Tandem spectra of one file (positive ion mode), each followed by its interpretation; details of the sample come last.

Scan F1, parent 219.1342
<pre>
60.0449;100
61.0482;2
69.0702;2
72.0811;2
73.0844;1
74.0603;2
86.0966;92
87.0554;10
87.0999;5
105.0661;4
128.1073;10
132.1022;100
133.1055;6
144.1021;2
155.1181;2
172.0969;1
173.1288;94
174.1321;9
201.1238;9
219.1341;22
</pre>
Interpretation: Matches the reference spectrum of Serylleucine. Formula C9H18N2O4, ion [M+H]+, structure CC(C)CC(NC(=O)C(N)CO)C(=O)O. A positional isomer or stereoisomer could give the same spectrum. tR 31 s.
Peak assignments: 219.1341 = C9H19N2O4+ precursor; 201.1238 = C9H17N2O3+ loss of H2O; 173.1288 = C8H17N2O2+ loss of CH2O2; 172.0969 = C8H14NO3+ loss of CH5NO; 155.1181 = C8H15N2O+ loss of CH2O2 + H2O; 144.1021 = C7H14NO2+ loss of C2H5NO2; 132.1022 = C6H14NO2+ loss of C3H5NO2; 128.1073 = C7H14NO+ loss of C2H5NO3; 105.0661 = C3H9N2O2+; 87.0554 = C3H7N2O+; 86.0966 = C5H12N+; 74.0603 = C3H8NO+; 72.0811 = C4H10N+; 69.0702 = C5H9+; 60.0449 = C2H6NO+

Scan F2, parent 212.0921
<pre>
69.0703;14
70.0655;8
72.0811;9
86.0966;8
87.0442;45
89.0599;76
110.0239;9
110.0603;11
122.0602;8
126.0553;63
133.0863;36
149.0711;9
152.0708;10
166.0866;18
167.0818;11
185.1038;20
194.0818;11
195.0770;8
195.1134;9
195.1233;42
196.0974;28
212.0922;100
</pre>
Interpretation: Ion formula C10H14NO4+; adduct and structure open. Confidence 0.94. tR 33 s.
Peak assignments: 212.0922 = C10H14NO4+ precursor; 194.0818 = C10H12NO3+ loss of H2O; 166.0866 = C9H12NO2+ loss of CH2O2; 152.0708 = C8H10NO2+ loss of C2H4O2; 126.0553 = C6H8NO2+ loss of C4H6O2; 122.0602 = C7H8NO+ loss of C3H6O3; 110.0603 = C6H8NO+; 110.0239 = C5H4NO2+; 89.0599 = C4H9O2+; 87.0442 = C4H7O2+; 72.0811 = C4H10N+; 70.0655 = C4H8N+; 69.0703 = C5H9+

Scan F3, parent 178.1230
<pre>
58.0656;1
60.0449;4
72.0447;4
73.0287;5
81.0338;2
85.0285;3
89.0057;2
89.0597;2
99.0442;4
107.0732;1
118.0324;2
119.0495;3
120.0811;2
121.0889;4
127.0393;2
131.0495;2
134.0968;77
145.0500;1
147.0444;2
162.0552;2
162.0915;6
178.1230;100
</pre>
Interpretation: Ion formula C11H16NO+; adduct and structure open. Confidence 0.98. tR 33 s.
Peak assignments: 178.1230 = C11H16NO+ precursor; 162.0915 = C10H12NO+ loss of CH4; 134.0968 = C9H12N+ loss of C2H4O; 72.0447 = C3H6NO+; 60.0449 = C2H6NO+

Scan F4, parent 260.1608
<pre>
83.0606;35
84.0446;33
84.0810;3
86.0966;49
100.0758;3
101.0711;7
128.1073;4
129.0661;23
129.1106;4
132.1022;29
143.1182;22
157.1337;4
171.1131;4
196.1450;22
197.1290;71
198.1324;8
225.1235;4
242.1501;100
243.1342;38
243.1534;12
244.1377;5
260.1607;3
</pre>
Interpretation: C11H22N3O4+; most likely C11H21N3O4 as [M+H]+. No structure assigned. Likely class: Carboxylic acids and derivatives. Confidence 1.00. tR 33 s.
Peak assignments: 260.1607 = C11H22N3O4+ precursor; 243.1342 = C11H19N2O4+ loss of NH3; 242.1501 = C11H20N3O3+ loss of H2O; 225.1235 = C11H17N2O3+ loss of H2O + NH3; 197.1290 = C10H17N2O2+ loss of CH5NO2; 196.1450 = C10H18N3O+ loss of CH2O2 + H2O; 143.1182 = C7H15N2O+; 132.1022 = C6H14NO2+; 129.0661 = C5H9N2O2+; 101.0711 = C4H9N2O+; 86.0966 = C5H12N+; 84.0446 = C4H6NO+; 83.0606 = C4H7N2+
Possible structures for C11H21N3O4 [M+H]+ (probability): Gln-Ile, CCC(C)C(NC(=O)C(N)CCC(N)=O)C(=O)O: 0.10; Gln-Leu, CC(C)CC(NC(=O)C(N)CCC(N)=O)C(=O)O: 0.06; other: 0.84

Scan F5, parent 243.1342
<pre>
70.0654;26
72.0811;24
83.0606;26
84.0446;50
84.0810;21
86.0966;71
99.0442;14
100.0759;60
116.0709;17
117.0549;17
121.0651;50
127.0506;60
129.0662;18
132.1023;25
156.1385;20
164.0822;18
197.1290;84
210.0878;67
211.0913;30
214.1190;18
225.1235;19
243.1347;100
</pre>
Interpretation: Ion formula C11H19N2O4+; adduct and structure open. Confidence 1.00. tR 34 s.
Peak assignments: 243.1347 = C11H19N2O4+ precursor; 225.1235 = C11H17N2O3+ loss of H2O; 197.1290 = C10H17N2O2+ loss of CH2O2; 156.1385 = C9H18NO+ loss of C2HNO3; 132.1023 = C6H14NO2+; 129.0662 = C5H9N2O2+; 127.0506 = C5H7N2O2+; 121.0651 = C8H9O+; 117.0549 = C5H9O3+; 116.0709 = C5H10NO2+; 100.0759 = C5H10NO+; 99.0442 = C5H7O2+; 86.0966 = C5H12N+; 84.0810 = C5H10N+; 84.0446 = C4H6NO+; 83.0606 = C4H7N2+; 72.0811 = C4H10N+; 70.0654 = C4H8N+

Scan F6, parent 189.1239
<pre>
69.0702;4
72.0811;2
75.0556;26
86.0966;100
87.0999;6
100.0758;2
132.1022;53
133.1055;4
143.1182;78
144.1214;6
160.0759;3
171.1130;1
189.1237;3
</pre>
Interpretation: C8H17N2O3+; most likely C8H16N2O3 as [M+H]+. No structure assigned. Confidence 0.96. tR 34 s.
Peak assignments: 189.1237 = C8H17N2O3+ precursor; 143.1182 = C7H15N2O+ loss of CH2O2; 132.1022 = C6H14NO2+ loss of C2H3NO; 86.0966 = C5H12N+; 75.0556 = C2H7N2O+
Possible structures for C8H16N2O3 [M+H]+ (probability): Gly-Ile, CCC(C)C(NC(=O)CN)C(=O)O: 0.15; Gly-Leu, CC(C)CC(NC(=O)CN)C(=O)O: 0.12; other: 0.73

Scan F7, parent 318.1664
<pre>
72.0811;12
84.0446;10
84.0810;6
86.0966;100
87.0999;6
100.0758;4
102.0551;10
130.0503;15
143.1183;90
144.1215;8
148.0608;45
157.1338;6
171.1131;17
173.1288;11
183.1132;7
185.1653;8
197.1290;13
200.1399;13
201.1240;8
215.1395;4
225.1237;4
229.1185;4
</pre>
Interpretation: C13H24N3O6+; most likely C13H23N3O6 as [M+H]+. No structure assigned. Confidence 0.99. tR 35 s.
Peak assignments: 229.1185 = C10H17N2O4+ loss of C3H7NO2; 225.1237 = C11H17N2O3+ loss of C2H7NO3; 215.1395 = C10H19N2O3+; 201.1240 = C9H17N2O3+; 200.1399 = C9H18N3O2+; 197.1290 = C10H17N2O2+; 185.1653 = C10H21N2O+; 183.1132 = C9H15N2O2+; 173.1288 = C8H17N2O2+; 171.1131 = C8H15N2O2+; 157.1338 = C8H17N2O+; 148.0608 = C5H10NO4+; 143.1183 = C7H15N2O+; 130.0503 = C5H8NO3+; 102.0551 = C4H8NO2+; 86.0966 = C5H12N+; 84.0810 = C5H10N+; 84.0446 = C4H6NO+; 72.0811 = C4H10N+

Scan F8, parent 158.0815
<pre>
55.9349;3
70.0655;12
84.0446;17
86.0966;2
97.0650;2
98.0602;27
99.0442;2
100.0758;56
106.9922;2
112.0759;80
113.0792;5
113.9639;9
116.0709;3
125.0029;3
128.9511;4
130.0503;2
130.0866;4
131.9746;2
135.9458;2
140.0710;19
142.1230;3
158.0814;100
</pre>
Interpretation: C7H12NO3+; most likely C7H11NO3 as [M+H]+. No structure assigned. Confidence 0.85. tR 35 s.
Peak assignments: 158.0814 = C7H12NO3+ precursor; 140.0710 = C7H10NO2+ loss of H2O; 130.0866 = C6H12NO2+ loss of CO; 112.0759 = C6H10NO+ loss of CH2O2; 100.0758 = C5H10NO+ loss of C2H2O2; 98.0602 = C5H8NO+ loss of C2H4O2; 84.0446 = C4H6NO+ loss of C3H6O2; 70.0655 = C4H8N+ loss of C3H4O3
Possible structures for C7H11NO3 [M+H]+ (probability): 1-ethyl-5-oxopyrrolidine-2-carboxylic acid, CCN1C(=O)CCC1C(=O)O: 0.16; N-acetylproline, CC(=O)N1CCCC1C(=O)O: 0.03; other: 0.81

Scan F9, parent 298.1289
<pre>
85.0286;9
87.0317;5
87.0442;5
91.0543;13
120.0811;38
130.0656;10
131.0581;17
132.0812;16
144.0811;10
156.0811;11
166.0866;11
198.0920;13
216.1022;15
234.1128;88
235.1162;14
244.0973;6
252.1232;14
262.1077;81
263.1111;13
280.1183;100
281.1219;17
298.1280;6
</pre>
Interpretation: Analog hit: a known compound | O=CC(NC(Cc1ccccc1)C(=O)O)C(O)C(O)C(O)CO | [M+H]+ | delta -30.0106 | -CH2O. Ion C14H20NO6+, neutral C14H19NO6. The link is tentative. tR 35 s.
Peak assignments: 298.1280 = C14H20NO6+ precursor; 280.1183 = C14H18NO5+ loss of H2O; 262.1077 = C14H16NO4+ loss of 2 H2O; 252.1232 = C13H18NO4+ loss of CH2O2; 244.0973 = C14H14NO3+ loss of 3 H2O; 234.1128 = C13H16NO3+ loss of CH2O2 + H2O; 216.1022 = C13H14NO2+ loss of CH6O4; 198.0920 = C13H12NO+; 166.0866 = C9H12NO2+; 156.0811 = C11H10N+; 144.0811 = C10H10N+; 132.0812 = C9H10N+; 130.0656 = C9H8N+; 120.0811 = C8H10N+; 91.0543 = C7H7+; 87.0442 = C4H7O2+; 85.0286 = C4H5O2+

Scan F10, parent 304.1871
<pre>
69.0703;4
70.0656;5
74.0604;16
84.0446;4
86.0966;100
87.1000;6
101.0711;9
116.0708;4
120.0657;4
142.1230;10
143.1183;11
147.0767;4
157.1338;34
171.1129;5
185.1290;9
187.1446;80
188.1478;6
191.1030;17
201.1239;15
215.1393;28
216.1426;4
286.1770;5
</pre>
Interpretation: C13H26N3O5+; most likely C13H25N3O5 as [M+H]+. No structure assigned. Likely class: Polypeptides. Confidence 0.97. tR 36 s.
Peak assignments: 286.1770 = C13H24N3O4+ loss of H2O; 215.1393 = C10H19N2O3+ loss of C3H7NO2; 201.1239 = C9H17N2O3+; 191.1030 = C7H15N2O4+; 187.1446 = C9H19N2O2+; 185.1290 = C9H17N2O2+; 171.1129 = C8H15N2O2+; 157.1338 = C8H17N2O+; 143.1183 = C7H15N2O+; 142.1230 = C8H16NO+; 120.0657 = C4H10NO3+; 101.0711 = C4H9N2O+; 86.0966 = C5H12N+; 74.0604 = C3H8NO+; 70.0656 = C4H8N+
Possible structures for C13H25N3O5 [M+H]+ (probability): Leu-Ala-Thr, CC(C)CC(N)C(=O)NC(C)C(=O)NC(C(=O)O)C(C)O: 0.11; other: 0.89

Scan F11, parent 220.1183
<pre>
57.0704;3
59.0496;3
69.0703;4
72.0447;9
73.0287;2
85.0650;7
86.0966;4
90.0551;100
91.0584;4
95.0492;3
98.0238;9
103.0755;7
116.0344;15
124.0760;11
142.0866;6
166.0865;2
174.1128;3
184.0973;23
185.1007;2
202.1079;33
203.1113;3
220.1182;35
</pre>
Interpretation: C9H17NO5, seen as [M+H]+. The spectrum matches pantothenic acid, CC(C)(CO)C(O)C(=O)NCCC(=O)O (MSI level 2). Belongs to Organic oxygen compounds / Organooxygen compounds. tR 36 s.
Peak assignments: 220.1182 = C9H18NO5+ precursor; 202.1079 = C9H16NO4+ loss of H2O; 184.0973 = C9H14NO3+ loss of 2 H2O; 174.1128 = C8H16NO3+ loss of CH2O2; 166.0865 = C9H12NO2+ loss of 3 H2O; 142.0866 = C7H12NO2+ loss of C2H6O3; 124.0760 = C7H10NO+ loss of C2H8O4; 116.0344 = C4H6NO3+; 103.0755 = C5H11O2+; 98.0238 = C4H4NO2+; 95.0492 = C6H7O+; 90.0551 = C3H8NO2+; 86.0966 = C5H12N+; 85.0650 = C5H9O+; 73.0287 = C3H5O2+; 72.0447 = C3H6NO+; 69.0703 = C5H9+; 59.0496 = C3H7O+; 57.0704 = C4H9+

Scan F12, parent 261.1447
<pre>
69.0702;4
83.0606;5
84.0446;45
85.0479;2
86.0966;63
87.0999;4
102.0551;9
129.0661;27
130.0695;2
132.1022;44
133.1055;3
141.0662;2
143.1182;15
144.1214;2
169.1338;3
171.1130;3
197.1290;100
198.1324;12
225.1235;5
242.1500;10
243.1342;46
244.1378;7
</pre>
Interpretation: C11H21N2O5+; most likely C11H20N2O5 as [M+H]+. No structure assigned. Confidence 0.99. tR 37 s.
Peak assignments: 243.1342 = C11H19N2O4+ loss of H2O; 225.1235 = C11H17N2O3+ loss of 2 H2O; 197.1290 = C10H17N2O2+ loss of CH2O2 + H2O; 143.1182 = C7H15N2O+; 132.1022 = C6H14NO2+; 129.0661 = C5H9N2O2+; 102.0551 = C4H8NO2+; 86.0966 = C5H12N+; 84.0446 = C4H6NO+; 83.0606 = C4H7N2+
Possible structures for C11H20N2O5 [M+H]+ (probability): glutamylisoleucine, CCC(C)C(NC(=O)C(N)CCC(=O)O)C(=O)O: 0.43; Glu-Leu, CC(C)CC(NC(=O)C(N)CCC(=O)O)C(=O)O: 0.03; gamma-Glu-Ile, CCC(C)C(NC(=O)CCC(N)C(=O)O)C(=O)O: 0.03; other: 0.51

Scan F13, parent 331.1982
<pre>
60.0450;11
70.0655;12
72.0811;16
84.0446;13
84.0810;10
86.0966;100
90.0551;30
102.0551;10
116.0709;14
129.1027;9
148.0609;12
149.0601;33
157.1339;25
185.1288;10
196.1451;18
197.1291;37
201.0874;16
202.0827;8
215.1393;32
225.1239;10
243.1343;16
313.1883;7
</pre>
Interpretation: C14H27N4O5+; most likely C14H26N4O5 as [M+H]+. No structure assigned. Confidence 0.96. tR 37 s.
Peak assignments: 313.1883 = C14H25N4O4+ loss of H2O; 243.1343 = C11H19N2O4+ loss of C3H8N2O; 225.1239 = C11H17N2O3+; 215.1393 = C10H19N2O3+; 202.0827 = C7H12N3O4+; 201.0874 = C8H13N2O4+; 197.1291 = C10H17N2O2+; 196.1451 = C10H18N3O+; 185.1288 = C9H17N2O2+; 157.1339 = C8H17N2O+; 149.0601 = C9H9O2+; 148.0609 = C5H10NO4+; 129.1027 = C6H13N2O+; 116.0709 = C5H10NO2+; 102.0551 = C4H8NO2+; 90.0551 = C3H8NO2+; 86.0966 = C5H12N+; 84.0810 = C5H10N+; 84.0446 = C4H6NO+; 72.0811 = C4H10N+; 70.0655 = C4H8N+; 60.0450 = C2H6NO+
Possible structures for C14H26N4O5 [M+H]+ (probability): Gln-Leu-Ala, CC(C)CC(NC(=O)C(N)CCC(N)=O)C(=O)NC(C)C(=O)O: 0.23; Gln-Ile-Ala, CCC(C)C(NC(=O)C(N)CCC(N)=O)C(=O)NC(C)C(=O)O: 0.03; other: 0.74

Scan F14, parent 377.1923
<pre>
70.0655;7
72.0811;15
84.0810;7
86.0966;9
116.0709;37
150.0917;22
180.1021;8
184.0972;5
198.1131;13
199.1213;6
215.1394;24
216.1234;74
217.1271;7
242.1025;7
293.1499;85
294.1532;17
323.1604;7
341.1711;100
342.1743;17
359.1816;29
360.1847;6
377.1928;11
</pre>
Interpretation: C16H29N2O8+; most likely C16H28N2O8 as [M+H]+. No structure assigned. Likely class: Carboxylic acids and derivatives. Confidence 0.90. tR 38 s.
Peak assignments: 377.1928 = C16H29N2O8+ precursor; 359.1816 = C16H27N2O7+ loss of H2O; 341.1711 = C16H25N2O6+ loss of 2 H2O; 323.1604 = C16H23N2O5+ loss of 3 H2O; 293.1499 = C15H21N2O4+ loss of CH8O4; 242.1025 = C11H16NO5+; 216.1234 = C10H18NO4+; 215.1394 = C10H19N2O3+; 198.1131 = C10H16NO3+; 184.0972 = C9H14NO3+; 180.1021 = C10H14NO2+; 150.0917 = C9H12NO+; 116.0709 = C5H10NO2+; 86.0966 = C5H12N+; 84.0810 = C5H10N+; 72.0811 = C4H10N+; 70.0655 = C4H8N+
Possible structures for C16H28N2O8 [M+H]+ (probability): CC(C)C(NCC(=O)C(O)C(O)C(O)CO)C(=O)N1CCCC1C(=O)O (in silico): 0.09; CC(C)C(NCC1(O)OC(CO)C(O)C1O)C(=O)N1CCCC1C(=O)O (in silico): 0.05; other: 0.86

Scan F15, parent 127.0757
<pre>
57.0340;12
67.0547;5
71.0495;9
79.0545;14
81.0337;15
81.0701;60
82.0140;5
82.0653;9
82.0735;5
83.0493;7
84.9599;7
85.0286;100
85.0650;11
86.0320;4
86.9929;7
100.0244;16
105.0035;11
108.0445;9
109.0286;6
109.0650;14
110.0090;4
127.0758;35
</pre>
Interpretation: Ion formula C7H11O2+; adduct and structure open. Confidence 1.00. tR 40 s.
Peak assignments: 127.0758 = C7H11O2+ precursor; 109.0650 = C7H9O+ loss of H2O; 85.0650 = C5H9O+ loss of C2H2O; 85.0286 = C4H5O2+ loss of C3H6; 83.0493 = C5H7O+ loss of C2H4O; 81.0701 = C6H9+ loss of CH2O2; 81.0337 = C5H5O+ loss of C2H6O; 79.0545 = C6H7+ loss of CH4O2; 71.0495 = C4H7O+ loss of C3H4O; 67.0547 = C5H7+ loss of C2H4O2; 57.0340 = C3H5O+ loss of C4H6O

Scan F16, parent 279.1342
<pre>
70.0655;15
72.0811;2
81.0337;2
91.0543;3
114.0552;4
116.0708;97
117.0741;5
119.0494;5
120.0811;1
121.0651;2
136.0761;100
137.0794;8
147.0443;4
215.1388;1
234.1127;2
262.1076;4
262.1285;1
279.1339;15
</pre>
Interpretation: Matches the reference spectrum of tyrosyl-proline. Formula C14H18N2O4, ion [M+H]+, structure NC(Cc1ccc(O)cc1)C(=O)N1CCCC1C(=O)O. Class: Organic acids and derivatives > Carboxylic acids and derivatives. tR 41 s.
Peak assignments: 279.1339 = C14H19N2O4+ precursor; 262.1076 = C14H16NO4+ loss of NH3; 234.1127 = C13H16NO3+ loss of CH3NO; 147.0443 = C9H7O2+; 136.0761 = C8H10NO+ tyrosine immonium; 121.0651 = C8H9O+; 120.0811 = C8H10N+ phenylalanine immonium; 119.0494 = C8H7O+; 116.0708 = C5H10NO2+; 114.0552 = C5H8NO2+; 91.0543 = C7H7+ benzyl/tropylium; 72.0811 = C4H10N+; 70.0655 = C4H8N+ pyrrolinium (proline/pyrrolidine immonium)

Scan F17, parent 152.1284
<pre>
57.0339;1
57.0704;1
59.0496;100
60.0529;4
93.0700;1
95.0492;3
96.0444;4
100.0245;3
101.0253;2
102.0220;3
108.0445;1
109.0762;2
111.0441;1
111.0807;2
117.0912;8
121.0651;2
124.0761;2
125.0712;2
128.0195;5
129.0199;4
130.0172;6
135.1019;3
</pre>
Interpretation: C6H18NO3+; most likely C6H14O3 as [M+NH4]+. No structure assigned. Confidence 0.95. tR 41 s.
Peak assignments: 117.0912 = C6H13O2+ loss of H2O + NH3; 59.0496 = C3H7O+ loss of C3H11NO2
Possible structures for C6H14O3 [M+NH4]+ (probability): poly(propylene glycol) macromolecule, CC(O)COC(C)CO: 0.11; 1,1'-oxydi-2-propanol, CC(O)COCC(C)O: 0.07; other: 0.82

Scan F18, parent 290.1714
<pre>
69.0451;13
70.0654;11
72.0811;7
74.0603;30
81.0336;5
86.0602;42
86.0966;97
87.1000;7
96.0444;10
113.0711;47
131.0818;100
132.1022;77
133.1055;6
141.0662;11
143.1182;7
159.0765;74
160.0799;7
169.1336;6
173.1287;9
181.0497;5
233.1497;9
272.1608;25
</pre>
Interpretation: C12H24N3O5+; most likely C12H23N3O5 as [M+H]+. No structure assigned. Likely class: Carboxylic acids and derivatives. Confidence 0.98. tR 41 s.
Peak assignments: 272.1608 = C12H22N3O4+ loss of H2O; 233.1497 = C10H21N2O4+ loss of C2H3NO; 173.1287 = C8H17N2O2+; 169.1336 = C9H17N2O+; 159.0765 = C6H11N2O3+; 143.1182 = C7H15N2O+; 141.0662 = C6H9N2O2+; 132.1022 = C6H14NO2+; 131.0818 = C5H11N2O2+; 113.0711 = C5H9N2O+; 96.0444 = C5H6NO+; 86.0966 = C5H12N+; 86.0602 = C4H8NO+; 81.0336 = C5H5O+; 74.0603 = C3H8NO+; 72.0811 = C4H10N+; 70.0654 = C4H8N+; 69.0451 = C3H5N2+
Possible structures for C12H23N3O5 [M+H]+ (probability): Gly-Thr-Leu, CC(C)CC(NC(=O)C(NC(=O)CN)C(C)O)C(=O)O: 0.12; Ser-Ala-Leu, CC(C)CC(NC(=O)C(C)NC(=O)C(N)CO)C(=O)O: 0.03; other: 0.85

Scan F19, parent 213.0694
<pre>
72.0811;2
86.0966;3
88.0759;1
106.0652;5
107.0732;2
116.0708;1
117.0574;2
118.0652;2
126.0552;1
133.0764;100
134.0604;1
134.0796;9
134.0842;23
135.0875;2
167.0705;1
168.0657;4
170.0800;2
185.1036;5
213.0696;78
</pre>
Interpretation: C9H13N2O2S+; most likely C9H12N2O2S as [M+H]+. No structure assigned. Confidence 0.98. tR 44 s.
Peak assignments: 213.0696 = C9H13N2O2S+ precursor; 134.0842 = C8H10N2+•; 133.0764 = C8H9N2+ loss of CH4O2S; 106.0652 = C7H8N+

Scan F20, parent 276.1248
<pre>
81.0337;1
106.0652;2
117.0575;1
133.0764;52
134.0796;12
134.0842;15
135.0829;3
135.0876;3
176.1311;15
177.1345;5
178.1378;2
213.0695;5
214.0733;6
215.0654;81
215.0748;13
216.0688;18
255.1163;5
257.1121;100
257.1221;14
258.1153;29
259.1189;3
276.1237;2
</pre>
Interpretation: No confident match or formula. tR 44 s.

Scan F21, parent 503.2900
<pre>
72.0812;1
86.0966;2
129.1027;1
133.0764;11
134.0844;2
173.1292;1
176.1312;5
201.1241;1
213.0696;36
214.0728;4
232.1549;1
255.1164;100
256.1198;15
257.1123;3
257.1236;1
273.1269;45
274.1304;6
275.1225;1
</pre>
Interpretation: Unknown. tR 44 s.

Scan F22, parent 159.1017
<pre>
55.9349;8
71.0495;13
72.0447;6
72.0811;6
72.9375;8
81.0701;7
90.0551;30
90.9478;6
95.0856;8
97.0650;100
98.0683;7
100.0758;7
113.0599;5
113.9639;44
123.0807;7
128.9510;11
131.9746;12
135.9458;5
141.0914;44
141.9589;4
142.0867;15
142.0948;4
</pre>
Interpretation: C8H15O3+; most likely C8H14O3 as [M+H]+. No structure assigned. Confidence 0.95. tR 44 s.
Peak assignments: 141.0914 = C8H13O2+ loss of H2O; 123.0807 = C8H11O+ loss of 2 H2O; 113.0599 = C6H9O2+ loss of C2H6O; 97.0650 = C6H9O+ loss of C2H6O2; 95.0856 = C7H11+ loss of CH2O2 + H2O; 81.0701 = C6H9+ loss of C2H6O3; 71.0495 = C4H7O+ loss of C4H8O2

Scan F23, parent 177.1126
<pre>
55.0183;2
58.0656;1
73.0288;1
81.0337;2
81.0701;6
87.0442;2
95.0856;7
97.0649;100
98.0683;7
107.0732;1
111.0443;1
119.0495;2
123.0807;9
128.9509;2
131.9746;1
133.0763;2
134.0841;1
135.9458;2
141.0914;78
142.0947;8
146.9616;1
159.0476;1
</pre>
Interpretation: C8H17O4+; most likely C8H16O4 as [M+H]+. No structure assigned. Confidence 0.97. tR 45 s.
Peak assignments: 141.0914 = C8H13O2+ loss of 2 H2O; 123.0807 = C8H11O+ loss of 3 H2O; 97.0649 = C6H9O+ loss of C2H8O3; 95.0856 = C7H11+ loss of CH6O4; 81.0701 = C6H9+ loss of C2H8O4
Possible structures for C8H16O4 [M+H]+ (probability): CC(O)C1(O)CCC(O)OC1C (in silico): 0.18; 2,3-Dihydropyrenophorolic acid, CC(O)CCC(O)CCC(=O)O: 0.04; other: 0.78

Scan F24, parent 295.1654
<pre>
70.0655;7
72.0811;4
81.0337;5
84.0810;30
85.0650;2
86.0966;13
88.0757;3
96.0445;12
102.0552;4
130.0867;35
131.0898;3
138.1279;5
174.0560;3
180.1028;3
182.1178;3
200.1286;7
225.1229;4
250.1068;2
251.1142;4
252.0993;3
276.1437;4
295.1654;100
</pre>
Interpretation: Ion formula C15H23N2O4+; adduct and structure open. Likely class: Carboxylic acids and derivatives. Confidence 0.92. tR 47 s.
Peak assignments: 295.1654 = C15H23N2O4+ precursor; 225.1229 = C11H17N2O3+ loss of C4H6O; 200.1286 = C10H18NO3+ loss of C5H5NO; 182.1178 = C10H16NO2+; 180.1028 = C10H14NO2+; 138.1279 = C9H16N+; 130.0867 = C6H12NO2+; 102.0552 = C4H8NO2+; 96.0445 = C5H6NO+; 88.0757 = C4H10NO+; 86.0966 = C5H12N+; 85.0650 = C5H9O+; 84.0810 = C5H10N+; 81.0337 = C5H5O+; 72.0811 = C4H10N+; 70.0655 = C4H8N+

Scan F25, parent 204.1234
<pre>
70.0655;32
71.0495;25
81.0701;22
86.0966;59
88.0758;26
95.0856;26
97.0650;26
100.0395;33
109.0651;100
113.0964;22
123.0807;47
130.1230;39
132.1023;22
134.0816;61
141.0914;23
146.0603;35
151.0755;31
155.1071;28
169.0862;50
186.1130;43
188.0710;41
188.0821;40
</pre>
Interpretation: Ion formula C9H18NO4+; adduct and structure open. Confidence 0.99. tR 48 s.
Peak assignments: 186.1130 = C9H16NO3+ loss of H2O; 169.0862 = C9H13O3+ loss of H2O + NH3; 151.0755 = C9H11O2+ loss of 2 H2O + NH3; 141.0914 = C8H13O2+ loss of CH5NO2; 123.0807 = C8H11O+ loss of CH7NO3; 113.0964 = C7H13O+ loss of C2H5NO3; 109.0651 = C7H9O+ loss of C2H9NO3; 97.0650 = C6H9O+; 95.0856 = C7H11+; 81.0701 = C6H9+; 71.0495 = C4H7O+

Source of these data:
Source: Homo sapiens
MS platform: Q Exactive
Study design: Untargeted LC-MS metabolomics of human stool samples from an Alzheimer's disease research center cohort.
Run details: material: stool
Project: U19 Stanford ADRC Samples
Repository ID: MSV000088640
